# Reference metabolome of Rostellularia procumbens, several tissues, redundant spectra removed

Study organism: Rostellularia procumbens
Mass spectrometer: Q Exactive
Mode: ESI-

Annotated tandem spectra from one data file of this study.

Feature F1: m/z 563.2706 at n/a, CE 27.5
89.024	100	C3H5O3-
59.014	96	C2H3O2-
149.046	86	C5H9O5-
71.014	49	C3H3O2-
101.024	41	C4H5O3-
99.009	26	C4H3O3-
329.139	24
85.030	22	C4H5O2-
73.029	20	C3H5O2-
191.056	20	C7H11O6-
131.035	17	C5H7O4-
88.988	14	C2HO4-
113.024	9	C5H5O3-
61.988	9
251.077	9	C9H15O8-
191.019	8	C6H7O7-
503.191	8
545.130	8
221.067	8	C8H13O7-
359.149	6
161.045	6	C6H9O5-
125.024	6	C6H5O3-
175.077	6	C11H11O2-
311.099	6	C11H19O10-
160.053	6
119.035	5	C4H7O4-
57.034	5	C3H5O-
353.066	5
-> Composition C26H43O13-; not identified further.

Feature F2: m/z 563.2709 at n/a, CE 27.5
89.024	100	C3H5O3-
59.014	87	C2H3O2-
149.046	85	C5H9O5-
71.014	54	C3H3O2-
101.024	47	C4H5O3-
99.009	28	C4H3O3-
85.029	25	C4H5O2-
191.056	25	C7H11O6-
329.139	24
73.029	18	C3H5O2-
131.035	15	C5H7O4-
113.024	12	C5H5O3-
61.988	11
251.077	10	C9H15O8-
503.188	10
88.988	10	C2HO4-
191.020	8	C6H7O7-
311.097	7
221.066	6
175.076	6	C11H11O2-
125.024	6	C6H5O3-
359.150	6
119.035	5	C4H7O4-
521.201	5
143.035	5	C6H7O4-
147.030	4	C5H7O5-
503.255	4
160.053	4
-> Composition C26H43O13-; not identified further.

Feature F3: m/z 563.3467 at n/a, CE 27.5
281.249	100	C18H33O2-
506.325	84	C25H49NO7P-
78.959	45	O3P-
481.257	27
152.996	23	C3H6O5P-
528.158	15
245.043	10	C6H14O8P-
224.069	8	C7H15NO5P-
253.218	7	C16H29O2-
171.006	6	C3H8O6P-
193.908	6
-> C27H52N2O8P-; most likely C27H53N2O8P as [M-H]-. No structure assigned. Class: Glycerophospholipids.
Chance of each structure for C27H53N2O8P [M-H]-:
- CCCCCCCCC=CCCCCCCCC(=O)OCC(COP(=O)(O)OCCN(C)C)OC(=O)NC (in silico) (13%)
- none of these (87%)

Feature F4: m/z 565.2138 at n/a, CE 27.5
89.024	100	C3H5O3-
59.014	98	C2H3O2-
293.088	85	C11H17O9-
71.014	75	C3H3O2-
101.024	40	C4H5O3-
125.025	36	C6H5O3-
233.067	30	C9H13O7-
179.057	23	C6H11O6-
181.051	21	C9H9O4-
99.009	19	C4H3O3-
85.030	18	C4H5O2-
96.960	18
149.046	16	C5H9O5-
73.029	14	C3H5O2-
61.988	14
113.024	12	C5H5O3-
97.030	11	C5H5O2-
196.073	11
87.009	10	C3H3O3-
161.046	10	C6H9O5-
116.929	10
191.055	10
131.035	10	C5H7O4-
115.040	9	C5H7O3-
427.070	9
119.035	9	C4H7O4-
293.057	9
75.009	8	C2H3O3-
-> Composition C24H37O15-; not identified further.

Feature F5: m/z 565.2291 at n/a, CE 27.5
505.208	100	C26H33O10-
361.165	47	C20H25O6-
523.219	36	C26H35O11-
59.014	27	C2H3O2-
165.056	17	C9H9O3-
71.014	14	C3H3O2-
122.038	10	C7H6O2-•
85.030	9	C4H5O2-
121.030	8	C7H5O2-
343.155	8	C20H23O5-
113.024	7	C5H5O3-
346.142	7
101.025	6	C4H5O3-
506.212	6
565.229	6	precursor
147.045	5	C9H7O2-
313.144	5	C19H21O4-
73.029	5	C3H5O2-
179.071	4	C10H11O3-
-> Composition C28H37O12-; not identified further.

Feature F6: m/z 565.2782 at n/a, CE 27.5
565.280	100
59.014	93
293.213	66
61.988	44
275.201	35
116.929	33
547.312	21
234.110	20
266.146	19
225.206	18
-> Unknown.

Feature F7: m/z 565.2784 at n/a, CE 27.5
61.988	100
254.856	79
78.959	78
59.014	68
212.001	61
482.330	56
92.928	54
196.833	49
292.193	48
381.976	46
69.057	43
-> Not annotated.

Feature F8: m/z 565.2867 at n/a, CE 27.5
89.024	100	C3H5O3-
59.014	87	C2H3O2-
505.266	72	C24H41O11-
149.046	69	C5H9O5-
71.014	56	C3H3O2-
101.024	43	C4H5O3-
99.009	37	C4H3O3-
73.029	23	C3H5O2-
131.035	15	C5H7O4-
191.056	15	C7H11O6-
61.988	13
359.149	12
251.077	9	C9H15O8-
113.025	8	C5H5O3-
221.066	8
85.029	8	C4H5O2-
119.035	8	C4H7O4-
96.960	7
125.024	7	C6H5O3-
161.046	6	C6H9O5-
313.108	5
298.084	4
311.097	4
-> Composition C26H45O13-; not identified further.
